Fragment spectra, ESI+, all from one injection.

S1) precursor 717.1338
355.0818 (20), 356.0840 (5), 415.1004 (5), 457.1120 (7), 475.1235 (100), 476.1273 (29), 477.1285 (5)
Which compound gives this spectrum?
Not annotated. Observed at 3.6 min.

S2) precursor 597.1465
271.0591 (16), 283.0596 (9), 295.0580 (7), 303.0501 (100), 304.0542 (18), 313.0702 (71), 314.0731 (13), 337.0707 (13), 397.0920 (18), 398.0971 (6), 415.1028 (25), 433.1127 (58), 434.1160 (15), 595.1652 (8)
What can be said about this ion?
Composition C26H29O16+; not identified further. Observed at 3.7 min.
Peaks: 433.1127 C21H21O10+; 415.1028 C21H19O9+; 397.0920 C21H17O8+; 337.0707 C19H13O6+; 313.0702 C17H13O6+; 303.0501 C15H11O7+; 283.0596 C16H11O5+

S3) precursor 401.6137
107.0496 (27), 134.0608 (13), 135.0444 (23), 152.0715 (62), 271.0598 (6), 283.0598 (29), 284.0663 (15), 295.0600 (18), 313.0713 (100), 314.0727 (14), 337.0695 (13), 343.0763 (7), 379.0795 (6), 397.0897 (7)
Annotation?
Unknown. Observed at 3.7 min.

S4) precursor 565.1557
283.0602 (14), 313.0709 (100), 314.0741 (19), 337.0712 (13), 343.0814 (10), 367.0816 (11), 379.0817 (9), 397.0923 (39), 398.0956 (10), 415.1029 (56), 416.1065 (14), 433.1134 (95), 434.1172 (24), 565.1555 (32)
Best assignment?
Composition C26H29O14+; not identified further. Observed at 3.7 min.
Peaks: 565.1555 C26H29O14+ precursor; 433.1134 C21H21O10+; 415.1029 C21H19O9+; 397.0923 C21H17O8+; 367.0816 C20H15O7+; 343.0814 C18H15O7+; 337.0712 C19H13O6+; 313.0709 C17H13O6+; 283.0602 C16H11O5+

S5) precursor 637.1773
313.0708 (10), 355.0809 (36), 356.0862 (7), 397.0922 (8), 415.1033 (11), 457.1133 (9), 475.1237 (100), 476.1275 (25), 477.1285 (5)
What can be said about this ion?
C29H33O16+; most likely C29H32O16 as [M+H]+. No structure assigned. Observed at 3.8 min.
Peaks: 475.1237 C23H23O11+; 457.1133 C23H21O10+; 415.1033 C21H19O9+; 397.0922 C21H17O8+; 355.0809 C19H15O7+; 313.0708 C17H13O6+

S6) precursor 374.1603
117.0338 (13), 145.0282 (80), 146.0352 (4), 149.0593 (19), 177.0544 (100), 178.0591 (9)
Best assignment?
Composition C20H24NO6+; not identified further. Observed at 3.8 min.
Peaks: 177.0544 C10H9O3+; 149.0593 C9H9O2+; 145.0282 C9H5O2+; 117.0338 C8H5O+

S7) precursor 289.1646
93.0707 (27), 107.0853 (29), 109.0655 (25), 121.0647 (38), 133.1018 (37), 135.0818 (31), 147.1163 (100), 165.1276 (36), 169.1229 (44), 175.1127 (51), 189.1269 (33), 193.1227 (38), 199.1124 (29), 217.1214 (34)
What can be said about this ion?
C14H25O6+; most likely C14H24O6 as [M+H]+. No structure assigned. Observed at 3.8 min.
Peaks: 217.1214 C14H17O2+ (loss of H8O4); 199.1124 C14H15O+ (loss of H10O5); 193.1227 C12H17O2+ (loss of C2H8O4); 189.1269 C13H17O+; 175.1127 C12H15O+; 169.1229 C10H17O2+; 165.1276 C11H17O+; 147.1163 C11H15+; 133.1018 C10H13+; 121.0647 C8H9O+; 109.0655 C7H9O+; 107.0853 C8H11+; 93.0707 C7H9+
Ranked candidates for C14H24O6 [M+H]+: 3,10-dihydroxy-4,9-dimethyldodec-6-enedioic acid, CC(CC=CCC(C)C(O)CC(=O)O)C(O)CC(=O)O: 0.48; none of these: 0.52

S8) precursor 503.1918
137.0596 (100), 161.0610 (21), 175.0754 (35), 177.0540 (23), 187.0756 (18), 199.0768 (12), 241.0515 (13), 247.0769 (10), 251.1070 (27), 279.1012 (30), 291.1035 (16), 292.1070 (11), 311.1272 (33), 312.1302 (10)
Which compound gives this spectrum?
Composition C26H31O10+; not identified further. Observed at 3.8 min.
Peaks: 311.1272 C19H19O4+; 279.1012 C18H15O3+; 251.1070 C17H15O2+; 187.0756 C12H11O2+; 177.0540 C10H9O3+; 175.0754 C11H11O2+; 137.0596 C8H9O2+

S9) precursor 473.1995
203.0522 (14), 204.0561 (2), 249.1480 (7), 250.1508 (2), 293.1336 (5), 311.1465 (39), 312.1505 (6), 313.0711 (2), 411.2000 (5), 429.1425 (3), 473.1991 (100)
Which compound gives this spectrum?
C20H34NaO11+; most likely C20H34O11 as [M+Na]+. No structure assigned. Observed at 3.8 min.
Peaks: 473.1991 C20H34NaO11+ precursor; 411.2000 C19H32NaO8+ (loss of CH2O3); 311.1465 C14H24NaO6+; 249.1480 C15H21O3+; 203.0522 C6H12NaO6+
Ranked candidates for C20H34O11 [M+Na]+: CC(CC=CCC(C)C(CC(=O)O)OC1OC(CO)C(O)C(O)C1O)C(O)CC(=O)O: 0.10; none of these: 0.90

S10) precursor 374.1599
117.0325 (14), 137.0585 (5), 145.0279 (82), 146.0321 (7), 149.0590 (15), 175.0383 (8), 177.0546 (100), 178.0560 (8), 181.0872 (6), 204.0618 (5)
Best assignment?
Not annotated. Observed at 3.8 min.

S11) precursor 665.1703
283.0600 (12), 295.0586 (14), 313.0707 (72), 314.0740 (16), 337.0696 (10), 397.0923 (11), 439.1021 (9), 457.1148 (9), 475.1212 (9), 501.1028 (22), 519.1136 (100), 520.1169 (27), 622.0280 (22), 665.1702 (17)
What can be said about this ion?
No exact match. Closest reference: Vitexin-2''-O-rhamnoside, CC1OC(OC2C(c3c(O)cc(O)c4c(=O)cc(-c5ccc(O)cc5)oc34)OC(CO)C(O)C2O)C(O)C(O)C1O ([M+H]+ 579.1708), shifted by +86.0004 (+C3H2O3). Ion C30H33O17+, neutral C30H32O17. The link is tentative. Observed at 3.9 min.
Peaks: 665.1702 C30H33O17+ precursor; 519.1136 C24H23O13+; 501.1028 C24H21O12+; 397.0923 C21H17O8+; 337.0696 C19H13O6+; 313.0707 C17H13O6+; 283.0600 C16H11O5+

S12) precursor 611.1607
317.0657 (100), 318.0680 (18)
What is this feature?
Composition C27H31O16+; not identified further. Observed at 3.9 min.
Peaks: 317.0657 C16H13O7+

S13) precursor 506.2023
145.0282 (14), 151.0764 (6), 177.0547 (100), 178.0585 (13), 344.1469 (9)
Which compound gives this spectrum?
Composition C25H32NO10+; not identified further. Observed at 3.9 min.
Peaks: 177.0547 C10H9O3+; 151.0764 C9H11O2+; 145.0282 C9H5O2+

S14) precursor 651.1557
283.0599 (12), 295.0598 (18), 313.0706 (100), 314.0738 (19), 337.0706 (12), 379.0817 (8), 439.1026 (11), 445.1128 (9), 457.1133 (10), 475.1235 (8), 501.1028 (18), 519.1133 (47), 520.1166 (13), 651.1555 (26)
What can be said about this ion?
Composition C29H31O17+; not identified further. Observed at 4.0 min.
Peaks: 651.1555 C29H31O17+ precursor; 519.1133 C24H23O13+; 501.1028 C24H21O12+; 475.1235 C23H23O11+; 457.1133 C23H21O10+; 445.1128 C22H21O10+; 439.1026 C23H19O9+; 379.0817 C21H15O7+; 337.0706 C19H13O6+; 313.0706 C17H13O6+; 295.0598 C17H11O5+; 283.0599 C16H11O5+

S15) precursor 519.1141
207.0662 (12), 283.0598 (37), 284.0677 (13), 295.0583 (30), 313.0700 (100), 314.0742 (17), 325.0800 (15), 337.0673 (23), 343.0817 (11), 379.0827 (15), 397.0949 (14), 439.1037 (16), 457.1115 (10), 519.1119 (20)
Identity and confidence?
C24H23O13+; most likely C24H22O13 as [M+H]+. No structure assigned. Observed at 4.0 min.
Peaks: 519.1119 C24H23O13+ precursor; 457.1115 C23H21O10+ (loss of CH2O3); 439.1037 C23H19O9+ (loss of CH4O4); 379.0827 C21H15O7+; 343.0817 C18H15O7+; 313.0700 C17H13O6+; 284.0677 C16H12O5+•; 283.0598 C16H11O5+; 207.0662 C11H11O4+

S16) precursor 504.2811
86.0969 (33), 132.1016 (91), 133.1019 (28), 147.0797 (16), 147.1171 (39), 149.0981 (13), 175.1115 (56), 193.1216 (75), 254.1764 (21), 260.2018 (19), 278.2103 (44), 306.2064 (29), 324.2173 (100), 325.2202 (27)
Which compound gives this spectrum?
C24H42NO10+; most likely C24H41NO10 as [M+H]+. No structure assigned. Observed at 4.0 min.
Peaks: 324.2173 C18H30NO4+; 306.2064 C18H28NO3+; 260.2018 C17H26NO+; 193.1216 C12H17O2+; 175.1115 C12H15O+; 147.1171 C11H15+; 147.0797 C10H11O+; 133.1019 C10H13+; 132.1016 C6H14NO2+; 86.0969 C5H12N+
Ranked candidates for C24H41NO10 [M+H]+: CCC(C)C(NC(=O)CC1CCC(O)C1CC=CCCOC1OC(CO)C(O)C(O)C1O)C(=O)O: 0.23; none of these: 0.77

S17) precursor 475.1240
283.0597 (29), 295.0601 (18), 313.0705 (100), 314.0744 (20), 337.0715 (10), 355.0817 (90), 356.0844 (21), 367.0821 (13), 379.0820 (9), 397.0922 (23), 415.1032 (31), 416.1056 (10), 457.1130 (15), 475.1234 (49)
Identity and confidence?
C23H23O11+; most likely C23H22O11 as [M+H]+. No structure assigned. Observed at 4.1 min.
Peaks: 475.1234 C23H23O11+ precursor; 457.1130 C23H21O10+ (loss of H2O); 415.1032 C21H19O9+ (loss of C2H4O2); 397.0922 C21H17O8+ (loss of C2H6O3); 379.0820 C21H15O7+ (loss of C2H8O4); 367.0821 C20H15O7+; 355.0817 C19H15O7+; 337.0715 C19H13O6+; 313.0705 C17H13O6+; 295.0601 C17H11O5+; 283.0597 C16H11O5+

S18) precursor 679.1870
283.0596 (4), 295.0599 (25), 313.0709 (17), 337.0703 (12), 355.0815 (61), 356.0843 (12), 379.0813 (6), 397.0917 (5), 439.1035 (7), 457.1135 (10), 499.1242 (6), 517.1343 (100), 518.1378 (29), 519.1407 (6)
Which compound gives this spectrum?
C31H35O17+; most likely C31H34O17 as [M+H]+. No structure assigned. Class: Flavonoids. Observed at 4.1 min.
Peaks: 517.1343 C25H25O12+; 499.1242 C25H23O11+; 457.1135 C23H21O10+; 439.1035 C23H19O9+; 397.0917 C21H17O8+; 379.0813 C21H15O7+; 355.0815 C19H15O7+; 337.0703 C19H13O6+; 313.0709 C17H13O6+; 295.0599 C17H11O5+; 283.0596 C16H11O5+

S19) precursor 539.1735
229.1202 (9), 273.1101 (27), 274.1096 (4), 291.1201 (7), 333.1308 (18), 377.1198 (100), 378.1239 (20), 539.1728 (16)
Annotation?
C23H32NaO13+; most likely C23H32O13 as [M+Na]+. No structure assigned. Observed at 4.2 min.
Peaks: 539.1728 C23H32NaO13+ precursor; 377.1198 C17H22NaO8+; 333.1308 C16H22NaO6+; 291.1201 C14H20NaO5+; 273.1101 C14H18NaO4+; 229.1202 C13H18NaO2+

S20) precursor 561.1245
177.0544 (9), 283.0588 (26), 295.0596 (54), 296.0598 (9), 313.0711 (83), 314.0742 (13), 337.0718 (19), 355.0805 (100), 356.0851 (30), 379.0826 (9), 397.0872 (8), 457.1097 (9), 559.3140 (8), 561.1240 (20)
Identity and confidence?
C26H25O14+; most likely C26H24O14 as [M+H]+. No structure assigned. Observed at 4.3 min.
Peaks: 561.1240 C26H25O14+ precursor; 379.0826 C21H15O7+; 355.0805 C19H15O7+; 337.0718 C19H13O6+; 313.0711 C17H13O6+; 295.0596 C17H11O5+; 177.0544 C10H9O3+
Ranked candidates for C26H24O14 [M+H]+: CC(=O)OC1C(c2c(O)cc(O)c3c(=O)c(-c4ccc(O)cc4)coc23)OC(COC(=O)CC(=O)O)C(O)C1O (in silico): 0.13; CC(=O)OC1C(c2c(O)cc(O)c3c(=O)cc(-c4ccc(O)cc4)oc23)OC(COC(=O)CC(=O)O)C(O)C1O (in silico): 0.09; none of these: 0.78

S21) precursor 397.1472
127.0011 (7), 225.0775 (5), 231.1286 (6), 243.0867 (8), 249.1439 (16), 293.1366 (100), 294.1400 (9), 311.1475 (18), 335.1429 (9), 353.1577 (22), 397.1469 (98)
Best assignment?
C17H26NaO9+; most likely C17H26O9 as [M+Na]+. No structure assigned. Observed at 4.3 min.
Peaks: 397.1469 C17H26NaO9+ precursor; 353.1577 C16H26NaO7+ (loss of CO2); 311.1475 C14H24NaO6+ (loss of C3H2O3); 293.1366 C14H22NaO5+; 243.0867 C11H15O6+; 127.0011 C3H4NaO4+
Ranked candidates for C17H26O9 [M+Na]+: CC(CC=CCC(C)C(CC(=O)O)OC(=O)CC(=O)O)C(O)CC(=O)O: 0.50; none of these: 0.50

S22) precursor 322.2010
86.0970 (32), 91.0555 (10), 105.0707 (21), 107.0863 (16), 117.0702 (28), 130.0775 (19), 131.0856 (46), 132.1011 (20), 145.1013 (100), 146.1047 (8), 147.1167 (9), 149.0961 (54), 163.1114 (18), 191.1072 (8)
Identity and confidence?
Composition C18H28NO4+; not identified further. Observed at 4.4 min.
Peaks: 191.1072 C12H15O2+; 163.1114 C11H15O+; 149.0961 C10H13O+; 147.1167 C11H15+; 145.1013 C11H13+; 132.1011 C6H14NO2+; 131.0856 C10H11+; 130.0775 C10H10+•; 117.0702 C9H9+; 107.0863 C8H11+; 105.0707 C8H9+; 86.0970 C5H12N+
Ranked candidates for C18H27NO4 [M+H]+: CFA-L-isoleucine, CCC1C=C(C(=O)NC(C(=O)O)C(C)CC)C2CCC(=O)C2C1: 0.07; C=CC=CCC1C(=O)CCC1CC(=O)NC(C(=O)O)C(C)CC (in silico): 0.03; none of these: 0.90

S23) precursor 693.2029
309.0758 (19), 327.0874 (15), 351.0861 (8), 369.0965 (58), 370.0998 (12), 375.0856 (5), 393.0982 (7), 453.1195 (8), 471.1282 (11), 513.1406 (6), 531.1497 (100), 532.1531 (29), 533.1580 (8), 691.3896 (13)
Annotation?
C32H37O17+; most likely C32H36O17 as [M+H]+. No structure assigned. Observed at 4.6 min.
Peaks: 531.1497 C26H27O12+; 513.1406 C26H25O11+; 471.1282 C24H23O10+; 453.1195 C24H21O9+; 393.0982 C22H17O7+; 375.0856 C22H15O6+; 369.0965 C20H17O7+; 351.0861 C20H15O6+; 327.0874 C18H15O6+; 309.0758 C18H13O5+

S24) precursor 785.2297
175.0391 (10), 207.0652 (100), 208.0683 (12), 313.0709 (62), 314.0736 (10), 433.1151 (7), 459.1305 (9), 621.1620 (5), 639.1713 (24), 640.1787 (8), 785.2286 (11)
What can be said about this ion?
C38H41O18+; most likely C38H40O18 as [M+H]+. No structure assigned. Observed at 4.7 min.
Peaks: 785.2286 C38H41O18+ precursor; 639.1713 C32H31O14+; 621.1620 C32H29O13+; 459.1305 C23H23O10+; 313.0709 C17H13O6+; 207.0652 C11H11O4+; 175.0391 C10H7O3+

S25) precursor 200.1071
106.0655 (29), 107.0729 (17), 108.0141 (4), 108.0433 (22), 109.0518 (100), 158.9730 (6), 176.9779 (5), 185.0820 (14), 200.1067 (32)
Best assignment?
C13H14NO+; most likely C13H13NO as [M+H]+. No structure assigned. Observed at 5.6 min.
Peaks: 200.1067 C13H14NO+ precursor; 109.0518 C6H7NO+•; 107.0729 C7H9N+•; 106.0655 C7H8N+ (loss of C6H6O)

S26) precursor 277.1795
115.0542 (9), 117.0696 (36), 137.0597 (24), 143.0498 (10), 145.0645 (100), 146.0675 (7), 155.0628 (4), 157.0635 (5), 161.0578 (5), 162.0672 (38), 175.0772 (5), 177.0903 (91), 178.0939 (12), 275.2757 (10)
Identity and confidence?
[M+H-H2O]+, C17H26O4, CCCCCC(O)CC(=O)CCc1ccc(O)c(OC)c1, 6-Gingerol [level 2] Stereochemistry is not determined. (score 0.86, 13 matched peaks). Observed at 5.8 min.
Peaks: 177.0903 C11H13O2+; 162.0672 C10H10O2+•; 145.0645 C10H9O+; 143.0498 C10H7O+; 137.0597 C8H9O2+; 117.0696 C9H9+; 115.0542 C9H7+

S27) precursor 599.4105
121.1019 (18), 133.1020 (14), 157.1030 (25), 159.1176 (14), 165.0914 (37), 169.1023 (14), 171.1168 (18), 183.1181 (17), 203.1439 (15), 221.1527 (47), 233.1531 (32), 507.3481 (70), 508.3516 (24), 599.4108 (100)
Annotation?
Composition C40H55O4+; not identified further. Observed at 6.9 min.
Peaks: 599.4108 C40H55O4+ precursor; 507.3481 C33H47O4+ (loss of C7H8); 233.1531 C15H21O2+; 221.1527 C14H21O2+; 203.1439 C14H19O+; 171.1168 C13H15+; 165.0914 C10H13O2+; 159.1176 C12H15+; 133.1020 C10H13+; 121.1019 C9H13+

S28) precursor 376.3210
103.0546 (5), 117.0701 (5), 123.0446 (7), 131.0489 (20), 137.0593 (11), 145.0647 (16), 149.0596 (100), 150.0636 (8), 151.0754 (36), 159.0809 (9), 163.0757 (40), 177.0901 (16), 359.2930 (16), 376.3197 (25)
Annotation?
Composition C24H42NO2+; not identified further. Class: Carboxylic acids and derivatives. Observed at 7.1 min.
Peaks: 376.3197 C24H42NO2+ precursor; 177.0901 C11H13O2+; 163.0757 C10H11O2+; 159.0809 C11H11O+; 151.0754 C9H11O2+; 149.0596 C9H9O2+; 145.0647 C10H9O+; 137.0593 C8H9O2+; 131.0489 C9H7O+; 123.0446 C7H7O2+; 117.0701 C9H9+; 103.0546 C8H7+

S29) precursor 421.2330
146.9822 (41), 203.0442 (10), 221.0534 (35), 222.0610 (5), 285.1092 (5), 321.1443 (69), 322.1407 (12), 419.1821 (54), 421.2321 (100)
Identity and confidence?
C18H39NaO7P+; most likely C18H39O7P as [M+Na]+. No structure assigned. Class: Organic phosphoric acids and derivatives. Observed at 7.3 min.
Peaks: 421.2321 C18H39NaO7P+ precursor; 321.1443 C12H27NaO6P+; 285.1092 C10H22O7P+; 203.0442 C6H13NaO4P+; 146.9822 C2H5NaO4P+
Ranked candidates for C18H39O7P [M+Na]+: Tri(butoxyethyl)phosphate, CCCCOCCOP(=O)(OCCOCCCC)OCCOCCCC: 0.17; none of these: 0.83

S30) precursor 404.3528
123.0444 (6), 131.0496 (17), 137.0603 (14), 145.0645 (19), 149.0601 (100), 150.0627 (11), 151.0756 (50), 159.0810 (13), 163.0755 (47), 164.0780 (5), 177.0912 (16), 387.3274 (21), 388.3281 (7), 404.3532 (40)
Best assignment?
Composition C26H46NO2+; not identified further. Class: Carboxylic acids and derivatives. Observed at 7.7 min.
Peaks: 404.3532 C26H46NO2+ precursor; 387.3274 C26H43O2+ (loss of NH3); 177.0912 C11H13O2+; 163.0755 C10H11O2+; 159.0810 C11H11O+; 151.0756 C9H11O2+; 149.0601 C9H9O2+; 145.0645 C10H9O+; 137.0603 C8H9O2+; 131.0496 C9H7O+; 123.0444 C7H7O2+

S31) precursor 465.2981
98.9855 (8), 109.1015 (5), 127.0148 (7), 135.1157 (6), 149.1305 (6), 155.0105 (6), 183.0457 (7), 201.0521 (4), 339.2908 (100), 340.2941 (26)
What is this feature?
C23H46O7P+; most likely C23H45O7P as [M+H]+. No structure assigned. Observed at 8.0 min.
Peaks: 339.2908 C21H39O3+; 201.0521 C5H14O6P+; 155.0105 C3H8O5P+; 127.0148 C2H8O4P+; 109.1015 C8H13+
Ranked candidates for C23H45O7P [M+H]+: CCCCCCCCC=CCCCCCCCC(=O)OCC(O)COP(=O)(O)OCC: 0.48; CCCCCCCCC=CCCCCCCCC(=O)OCC(O)COP(=O)(OC)OC: 0.19; none of these: 0.33

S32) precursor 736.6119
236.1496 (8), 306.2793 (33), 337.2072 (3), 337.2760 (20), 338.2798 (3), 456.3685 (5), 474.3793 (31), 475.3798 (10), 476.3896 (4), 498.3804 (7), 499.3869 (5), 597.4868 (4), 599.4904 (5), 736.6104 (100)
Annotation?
No confident match or formula. Observed at 8.3 min.

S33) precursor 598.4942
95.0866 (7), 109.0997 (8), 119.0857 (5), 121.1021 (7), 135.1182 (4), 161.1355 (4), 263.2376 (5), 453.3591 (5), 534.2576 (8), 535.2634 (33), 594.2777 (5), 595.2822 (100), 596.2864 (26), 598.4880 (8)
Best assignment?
No confident match or formula. Observed at 9.0 min.

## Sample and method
Source given for the study: food metagenome
Instrument: maXis
Material: red chard
Method: dilution 1x
Data set: GFOP - subsets - Qemistree
